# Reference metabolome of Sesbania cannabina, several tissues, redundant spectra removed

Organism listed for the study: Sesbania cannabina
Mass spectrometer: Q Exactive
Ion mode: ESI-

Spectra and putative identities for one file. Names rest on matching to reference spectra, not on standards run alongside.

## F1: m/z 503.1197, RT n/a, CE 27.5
> 300.0596 (9)
> 299.0562 (100) = C16H11O6-
> 284.0326 (5)
> 271.0613 (7) = C15H11O5-
> 240.0425 (6)
> 229.0503 (9) = C13H9O4-
> 165.0185 (39) = C8H5O4-
> 133.0285 (10)
> 97.0283 (6)
> 65.0020 (7)
Ion C24H23O12-, likely [M-H]- of C24H24O12; structure open. Estimated probability 0.99.

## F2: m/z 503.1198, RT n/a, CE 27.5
> 503.1201 (45) = C24H23O12- (precursor)
> 300.0596 (7)
> 299.0561 (100) = C16H11O6-
> 284.0326 (83) = C15H8O6-•
> 283.0245 (12)
> 256.0368 (7)
> 255.0298 (26)
> 240.0422 (8)
> 227.0343 (7) = C13H7O4-
> 59.0126 (25)
Ion C24H23O12-, likely [M-H]- of C24H24O12; structure open. Class: Isoflavonoids. Estimated probability 0.97.

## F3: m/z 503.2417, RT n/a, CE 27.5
> 503.2413 (15) = C24H40O9P- (precursor)
> 279.2236 (5)
> 278.2207 (79)
> 277.2173 (42) = C18H29O2-
> 275.2014 (41) = C18H27O2-
> 245.0430 (100) = C6H14O8P-
> 231.2113 (34) = C17H27-
> 171.0056 (18) = C3H8O6P-
> 152.9949 (61) = C3H6O5P-
> 78.9578 (62)
Lipid: LPG 18:4 (C24H41O9P, [M-H]-). The chain is known only by its carbons and double bonds.

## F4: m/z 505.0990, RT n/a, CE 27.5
> 505.0989 (45) = C23H21O13- (precursor)
> 311.1039 (9)
> 301.0344 (38)
> 300.0274 (100) = C15H8O7-•
> 272.0292 (7)
> 271.0247 (63)
> 255.0297 (31)
> 243.0297 (13) = C13H7O5-
> 151.0027 (9)
> 59.0125 (7)
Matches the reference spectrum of Quercetin-3-O-glucosyl-6''-acetate. Formula C23H22O13, ion [M-H]-, structure CC(=O)OCC1OC(Oc2c(-c3ccc(O)c(O)c3)oc3cc(O)cc(O)c3c2=O)C(O)C(O)C1O. A positional isomer or stereoisomer could give the same spectrum. (Phenylpropanoids and polyketides / Flavonoids)

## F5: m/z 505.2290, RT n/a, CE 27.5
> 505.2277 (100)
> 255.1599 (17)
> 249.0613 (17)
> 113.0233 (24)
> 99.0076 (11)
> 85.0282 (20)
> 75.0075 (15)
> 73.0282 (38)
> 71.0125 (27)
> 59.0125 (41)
Unknown.

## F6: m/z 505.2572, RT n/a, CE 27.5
> 505.2575 (27) = C24H42O9P- (precursor)
> 278.2212 (9)
> 277.2173 (100) = C18H29O2-
> 245.0427 (2)
> 227.0324 (4)
> 171.0053 (2)
> 152.9950 (21) = C3H6O5P-
> 78.9578 (12)
Level 3: LPG 18:3 | C24H43O9P | [M-H]-. The chain is known only by its carbons and double bonds.

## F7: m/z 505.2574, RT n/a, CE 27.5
> 505.2571 (51) = C24H42O9P- (precursor)
> 280.2363 (7)
> 279.2335 (5) = C18H31O2-
> 278.2209 (8)
> 277.2172 (100) = C18H29O2-
> 227.0325 (6) = C6H12O7P-
> 171.0053 (2)
> 152.9950 (43) = C3H6O5P-
> 96.9685 (3)
> 78.9578 (29)
lysophosphatidylglycerol; LPG 18:3; C24H43O9P; [M-H]-.

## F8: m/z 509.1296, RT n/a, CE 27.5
> 481.1353 (33) = C22H25O12-
> 361.0939 (13) = C18H17O8-
> 347.0777 (31) = C17H15O8-
> 343.0822 (34) = C18H15O7-
> 319.0824 (100) = C16H15O7-
> 178.9979 (23)
> 152.0107 (15) = C7H4O4-•
> 151.0028 (26)
> 125.0235 (35) = C6H5O3-
> 59.0126 (16)
Ion C23H25O13-, likely [M-H]- of C23H26O13; structure open. Estimated probability 0.96.
